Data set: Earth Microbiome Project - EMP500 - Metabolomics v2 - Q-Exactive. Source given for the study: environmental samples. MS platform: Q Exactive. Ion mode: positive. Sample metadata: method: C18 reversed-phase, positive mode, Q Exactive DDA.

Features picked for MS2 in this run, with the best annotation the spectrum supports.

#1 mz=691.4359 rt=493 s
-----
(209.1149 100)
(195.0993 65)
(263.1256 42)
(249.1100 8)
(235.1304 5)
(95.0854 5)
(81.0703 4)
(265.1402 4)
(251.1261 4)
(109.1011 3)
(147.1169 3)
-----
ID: Unassigned.

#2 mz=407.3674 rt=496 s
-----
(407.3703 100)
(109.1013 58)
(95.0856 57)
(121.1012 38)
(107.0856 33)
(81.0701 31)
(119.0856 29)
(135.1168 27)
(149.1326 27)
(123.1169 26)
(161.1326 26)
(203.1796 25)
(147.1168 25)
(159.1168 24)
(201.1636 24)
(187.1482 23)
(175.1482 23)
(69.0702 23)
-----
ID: No annotation.

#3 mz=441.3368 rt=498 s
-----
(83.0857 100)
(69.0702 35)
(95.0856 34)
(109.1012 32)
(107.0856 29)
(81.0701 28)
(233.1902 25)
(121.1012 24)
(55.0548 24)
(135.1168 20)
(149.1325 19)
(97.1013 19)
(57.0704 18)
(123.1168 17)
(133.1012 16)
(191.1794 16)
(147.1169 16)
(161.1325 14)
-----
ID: Level 3: related to the [M+H-H2O]+ ion of enoxolone, CC1(C(=O)O)CCC2(C)CCC3(C)C(=CC(=O)C4C5(C)CCC(O)C(C)(C)C5CCC43C)C2C1, with -C (-12.0000 Da). Ion formula C29H45O3+. The formula is firmer than the structure.
Annotated peaks: 55.0548 = C4H7+; 57.0704 = C4H9+; 69.0702 = C5H9+; 81.0701 = C6H9+; 83.0857 = C6H11+; 95.0856 = C7H11+; 97.1013 = C7H13+; 107.0856 = C8H11+; 109.1012 = C8H13+

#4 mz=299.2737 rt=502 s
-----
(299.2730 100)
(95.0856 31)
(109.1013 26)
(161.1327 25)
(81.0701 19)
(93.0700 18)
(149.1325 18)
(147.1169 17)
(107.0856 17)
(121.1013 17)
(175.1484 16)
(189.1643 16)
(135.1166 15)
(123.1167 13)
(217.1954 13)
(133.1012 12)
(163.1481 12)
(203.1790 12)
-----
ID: Ion formula C22H35+; adduct and structure open.
Annotated peaks: 81.0701 = C6H9+; 93.0700 = C7H9+; 95.0856 = C7H11+; 107.0856 = C8H11+ (C14H24 lost); 109.1013 = C8H13+ (C14H22 lost); 163.1481 = C12H19+ (C10H16 lost); 175.1484 = C13H19+ (C9H16 lost); 189.1643 = C14H21+ (C8H14 lost); 203.1790 = C15H23+ (C7H12 lost); 217.1954 = C16H25+ (C6H10 lost); 299.2730 = C22H35+ (precursor)

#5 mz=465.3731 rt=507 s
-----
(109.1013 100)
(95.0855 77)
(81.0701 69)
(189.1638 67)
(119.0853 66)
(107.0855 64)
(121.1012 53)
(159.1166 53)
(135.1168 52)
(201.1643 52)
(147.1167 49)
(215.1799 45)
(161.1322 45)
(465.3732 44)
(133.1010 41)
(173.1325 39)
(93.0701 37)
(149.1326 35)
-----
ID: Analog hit: methyl betulonate | C=C(C)C1CCC2(C(=O)OC)CCC3(C)C(CCC4C5(C)CCC(=O)C(C)(C)C5CCC43C)C12 | [M+H-H2O]+ | delta +14.0157 | +CH2. Ion formula C32H49O2+. Suggests one more CH2 (methylated form or homolog). The scaffold is a hypothesis.
Annotated peaks: 81.0701 = C6H9+; 93.0701 = C7H9+; 95.0855 = C7H11+; 107.0855 = C8H11+; 109.1013 = C8H13+; 119.0853 = C9H11+; 189.1638 = C14H21+; 201.1643 = C15H21+; 215.1799 = C16H23+; 465.3732 = C32H49O2+ (precursor)

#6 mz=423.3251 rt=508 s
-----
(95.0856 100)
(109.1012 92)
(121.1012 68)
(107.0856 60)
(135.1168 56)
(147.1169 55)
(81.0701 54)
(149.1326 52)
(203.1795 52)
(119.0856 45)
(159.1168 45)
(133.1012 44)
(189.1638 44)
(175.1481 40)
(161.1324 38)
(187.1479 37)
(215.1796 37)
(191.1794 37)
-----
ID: Ion formula C29H43O2+; adduct and structure open.
Annotated peaks: 81.0701 = C6H9+; 95.0856 = C7H11+; 107.0856 = C8H11+; 109.1012 = C8H13+; 119.0856 = C9H11+; 175.1481 = C13H19+; 187.1479 = C14H19+; 189.1638 = C14H21+; 191.1794 = C14H23+; 203.1795 = C15H23+; 215.1796 = C16H23+

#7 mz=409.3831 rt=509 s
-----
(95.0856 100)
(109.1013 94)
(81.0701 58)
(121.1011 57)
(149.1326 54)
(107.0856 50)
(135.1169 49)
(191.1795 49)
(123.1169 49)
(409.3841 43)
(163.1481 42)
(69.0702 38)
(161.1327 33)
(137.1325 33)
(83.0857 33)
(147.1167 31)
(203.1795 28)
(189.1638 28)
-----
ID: Ion formula C30H49+; adduct and structure open.
Annotated peaks: 69.0702 = C5H9+; 81.0701 = C6H9+; 83.0857 = C6H11+; 95.0856 = C7H11+; 107.0856 = C8H11+; 109.1013 = C8H13+; 137.1325 = C10H17+; 163.1481 = C12H19+; 189.1638 = C14H21+; 191.1795 = C14H23+; 203.1795 = C15H23+; 409.3841 = C30H49+ (precursor)

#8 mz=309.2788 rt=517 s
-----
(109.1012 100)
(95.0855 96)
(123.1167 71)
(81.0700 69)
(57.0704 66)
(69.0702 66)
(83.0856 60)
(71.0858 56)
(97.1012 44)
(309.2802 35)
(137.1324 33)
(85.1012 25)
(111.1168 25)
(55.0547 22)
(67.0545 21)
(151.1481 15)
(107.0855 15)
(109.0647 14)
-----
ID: Ion formula C20H37O2+; adduct and structure open. Class: Fatty Acyls.
Annotated peaks: 55.0547 = C4H7+; 57.0704 = C4H9+; 67.0545 = C5H7+; 69.0702 = C5H9+; 71.0858 = C5H11+; 81.0700 = C6H9+; 83.0856 = C6H11+; 85.1012 = C6H13+; 95.0855 = C7H11+; 97.1012 = C7H13+; 107.0855 = C8H11+; 109.0647 = C7H9O+; 109.1012 = C8H13+; 111.1168 = C8H15+ (C12H22O2 lost); 137.1324 = C10H17+ (C10H20O2 lost); 151.1481 = C11H19+ (C9H18O2 lost); 309.2802 = C20H37O2+ (precursor)

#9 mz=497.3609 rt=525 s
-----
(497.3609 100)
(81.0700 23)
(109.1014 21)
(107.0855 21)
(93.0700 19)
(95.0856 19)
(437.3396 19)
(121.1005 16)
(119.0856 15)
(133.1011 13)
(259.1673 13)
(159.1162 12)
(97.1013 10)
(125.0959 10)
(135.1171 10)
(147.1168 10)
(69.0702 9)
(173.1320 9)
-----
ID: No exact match. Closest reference: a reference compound, CC(=CCCC(C)C1CCC2(C)C3=CCC4C(C)(C)C(=O)CCC4(C)C3CCC12C)C(=O)O ([M+H]+ 455.3520), shifted by +42.0106 (+C2H2O). Likely C32H48O4, observed as [M+H]+. The scaffold is a hypothesis.
Annotated peaks: 69.0702 = C5H9+; 81.0700 = C6H9+; 93.0700 = C7H9+; 95.0856 = C7H11+; 107.0855 = C8H11+; 109.1014 = C8H13+; 119.0856 = C9H11+; 125.0959 = C8H13O+; 497.3609 = C32H49O4+ (precursor)

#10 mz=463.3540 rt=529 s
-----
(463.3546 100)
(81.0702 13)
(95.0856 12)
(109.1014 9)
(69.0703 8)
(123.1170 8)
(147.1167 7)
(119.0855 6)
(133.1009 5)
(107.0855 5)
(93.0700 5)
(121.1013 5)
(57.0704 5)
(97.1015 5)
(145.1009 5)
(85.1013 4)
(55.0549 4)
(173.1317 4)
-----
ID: Ion C30H48NaO2+, likely [M+Na]+ of C30H48O2; structure open.
Annotated peaks: 55.0549 = C4H7+; 57.0704 = C4H9+; 69.0703 = C5H9+; 81.0702 = C6H9+; 85.1013 = C6H13+; 93.0700 = C7H9+; 95.0856 = C7H11+; 97.1015 = C7H13+; 107.0855 = C8H11+; 109.1014 = C8H13+; 119.0855 = C9H11+; 463.3546 = C30H48NaO2+ (precursor)

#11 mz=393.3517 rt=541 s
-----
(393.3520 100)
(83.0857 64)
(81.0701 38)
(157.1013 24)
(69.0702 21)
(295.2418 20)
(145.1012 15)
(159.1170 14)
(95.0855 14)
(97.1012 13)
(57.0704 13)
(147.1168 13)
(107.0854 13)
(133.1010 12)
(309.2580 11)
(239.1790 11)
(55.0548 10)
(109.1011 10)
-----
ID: Best ion formula, uncertain: C29H45+.
Candidates, with the chance of each: 7alpha-Hydroxystigmasterol, CCC(C=CC(C)C1CCC2C3C(O)C=C4CC(O)CCC4(C)C3CCC12C)C(C)C as [M+H-2H2O]+ (8%); CCC(C=CC(C)C1CCC2C3C=CC4=CC=CCC4(C)C3CCC12C)C(C)C as [M+H]+ (5%); CCC(C=CC(C)C1CCC2C3CC=C4CC(O)CC(O)C4(C)C3CCC12C)C(C)C as [M+H-2H2O]+ (5%); not listed (82%)
Annotated peaks: 55.0548 = C4H7+; 57.0704 = C4H9+; 69.0702 = C5H9+; 81.0701 = C6H9+; 83.0857 = C6H11+; 95.0855 = C7H11+; 97.1012 = C7H13+; 107.0854 = C8H11+; 109.1011 = C8H13+; 157.1013 = C12H13+; 239.1790 = C18H23+ (C11H22 lost); 295.2418 = C22H31+ (C7H14 lost); 309.2580 = C23H33+ (C6H12 lost); 393.3520 = C29H45+ (precursor)

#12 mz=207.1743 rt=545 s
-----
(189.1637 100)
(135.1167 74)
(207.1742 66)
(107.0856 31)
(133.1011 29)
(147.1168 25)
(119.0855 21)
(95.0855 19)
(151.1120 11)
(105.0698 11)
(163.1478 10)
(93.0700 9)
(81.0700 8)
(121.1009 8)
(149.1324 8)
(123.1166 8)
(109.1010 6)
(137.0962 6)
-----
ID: Ion formula C14H23O+; adduct and structure open.
Annotated peaks: 81.0700 = C6H9+ (C8H14O lost); 93.0700 = C7H9+ (C7H14O lost); 95.0855 = C7H11+ (C7H12O lost); 105.0698 = C8H9+ (C6H14O lost); 107.0856 = C8H11+ (C6H12O lost); 109.1010 = C8H13+ (C6H10O lost); 119.0855 = C9H11+ (C5H12O lost); 137.0962 = C9H13O+ (C5H10 lost); 151.1120 = C10H15O+ (C4H8 lost); 163.1478 = C12H19+ (C2H4O lost); 189.1637 = C14H21+ (H2O lost); 207.1742 = C14H23O+ (precursor)

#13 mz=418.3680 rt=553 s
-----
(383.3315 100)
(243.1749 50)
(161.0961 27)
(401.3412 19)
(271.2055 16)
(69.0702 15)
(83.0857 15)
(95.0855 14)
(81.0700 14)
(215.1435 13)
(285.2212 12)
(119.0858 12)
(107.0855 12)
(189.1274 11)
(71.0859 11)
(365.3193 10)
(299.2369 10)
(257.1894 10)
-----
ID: Ion formula C27H48NO2+; adduct and structure open.
Annotated peaks: 69.0702 = C5H9+; 71.0859 = C5H11+; 81.0700 = C6H9+; 83.0857 = C6H11+; 95.0855 = C7H11+; 107.0855 = C8H11+; 119.0858 = C9H11+; 161.0961 = C11H13O+; 189.1274 = C13H17O+; 215.1435 = C15H19O+; 365.3193 = C27H41+ (2 H2O + NH3 lost); 383.3315 = C27H43O+ (H2O + NH3 lost); 401.3412 = C27H45O2+ (NH3 lost)

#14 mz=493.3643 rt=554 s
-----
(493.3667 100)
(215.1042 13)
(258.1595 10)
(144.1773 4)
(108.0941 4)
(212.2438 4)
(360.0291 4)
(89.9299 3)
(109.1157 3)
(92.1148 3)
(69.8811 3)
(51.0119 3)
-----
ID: No confident match or formula.

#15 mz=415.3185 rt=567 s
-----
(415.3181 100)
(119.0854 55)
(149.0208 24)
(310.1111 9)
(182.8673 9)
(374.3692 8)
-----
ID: Ion formula C25H44NaO3+; adduct and structure open. This ion alone may not settle the call.
Annotated peaks: 119.0854 = C9H11+; 149.0208 = C6H6NaO3+; 415.3181 = C25H44NaO3+ (precursor)

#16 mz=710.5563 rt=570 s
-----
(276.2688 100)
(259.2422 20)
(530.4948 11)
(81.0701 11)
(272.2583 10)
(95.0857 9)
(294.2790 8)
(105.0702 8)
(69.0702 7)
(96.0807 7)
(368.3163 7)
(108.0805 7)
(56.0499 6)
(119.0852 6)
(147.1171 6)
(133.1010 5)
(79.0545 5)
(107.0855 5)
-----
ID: Ion formula C41H76NO8+; adduct and structure open. Class: Sphingolipids.
Annotated peaks: 56.0499 = C3H6N+; 69.0702 = C5H9+; 79.0545 = C6H7+; 81.0701 = C6H9+; 95.0857 = C7H11+; 96.0807 = C6H10N+; 105.0702 = C8H9+; 107.0855 = C8H11+; 108.0805 = C7H10N+; 119.0852 = C9H11+; 259.2422 = C19H31+; 272.2583 = C16H34NO2+; 276.2688 = C19H34N+; 294.2790 = C19H36NO+; 368.3163 = C22H42NO3+; 530.4948 = C35H64NO2+ (C6H12O6 lost)

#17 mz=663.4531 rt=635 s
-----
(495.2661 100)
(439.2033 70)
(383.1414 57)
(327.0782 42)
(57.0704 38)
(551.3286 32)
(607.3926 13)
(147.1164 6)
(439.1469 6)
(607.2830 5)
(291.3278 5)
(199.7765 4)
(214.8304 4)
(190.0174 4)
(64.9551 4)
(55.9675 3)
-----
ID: No annotation.

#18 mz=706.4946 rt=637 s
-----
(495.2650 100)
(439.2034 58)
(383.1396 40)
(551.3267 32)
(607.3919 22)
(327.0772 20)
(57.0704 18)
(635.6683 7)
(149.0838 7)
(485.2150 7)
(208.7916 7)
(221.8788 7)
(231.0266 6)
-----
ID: No confident match or formula.

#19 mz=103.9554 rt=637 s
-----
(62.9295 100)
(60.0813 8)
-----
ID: No confident match or formula.

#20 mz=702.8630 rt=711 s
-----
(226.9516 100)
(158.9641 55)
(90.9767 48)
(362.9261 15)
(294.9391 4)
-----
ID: Unknown.

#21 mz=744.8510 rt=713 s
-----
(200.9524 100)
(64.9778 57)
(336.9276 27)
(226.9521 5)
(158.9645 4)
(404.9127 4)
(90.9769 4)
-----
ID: Unknown.

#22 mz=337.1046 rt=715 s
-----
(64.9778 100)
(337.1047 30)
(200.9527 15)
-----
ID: Unknown.

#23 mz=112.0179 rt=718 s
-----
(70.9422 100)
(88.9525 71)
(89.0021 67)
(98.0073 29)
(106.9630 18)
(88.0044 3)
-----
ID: No annotation.

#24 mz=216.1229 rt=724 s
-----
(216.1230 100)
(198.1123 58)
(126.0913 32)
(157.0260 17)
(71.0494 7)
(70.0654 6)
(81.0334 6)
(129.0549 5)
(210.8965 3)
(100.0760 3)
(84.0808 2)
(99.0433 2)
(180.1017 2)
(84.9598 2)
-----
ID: Ion formula C10H18NO4+; adduct and structure open.
Annotated peaks: 70.0654 = C4H8N+ (C6H10O4 lost); 71.0494 = C4H7O+ (C6H11NO3 lost); 81.0334 = C5H5O+ (C5H13NO3 lost); 100.0760 = C5H10NO+ (C5H8O3 lost); 126.0913 = C7H12NO+ (C3H6O3 lost); 129.0549 = C6H9O3+ (C4H9NO lost); 198.1123 = C10H16NO3+ (H2O lost); 216.1230 = C10H18NO4+ (precursor)

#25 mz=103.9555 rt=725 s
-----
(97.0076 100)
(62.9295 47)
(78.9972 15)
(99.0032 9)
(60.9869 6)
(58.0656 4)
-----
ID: No annotation.

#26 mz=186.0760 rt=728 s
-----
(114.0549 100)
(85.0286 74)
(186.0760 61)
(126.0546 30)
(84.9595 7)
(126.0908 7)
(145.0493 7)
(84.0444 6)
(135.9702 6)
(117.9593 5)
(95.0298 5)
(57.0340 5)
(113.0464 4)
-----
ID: Ion formula C8H12NO4+; adduct and structure open.
Annotated peaks: 57.0340 = C3H5O+ (C5H7NO3 lost); 84.0444 = C4H6NO+ (C4H6O3 lost); 85.0286 = C4H5O2+ (C4H7NO2 lost); 114.0549 = C5H8NO2+ (C3H4O2 lost); 126.0546 = C6H8NO2+ (C2H4O2 lost); 145.0493 = C6H9O4+ (C2H3N lost); 186.0760 = C8H12NO4+ (precursor)
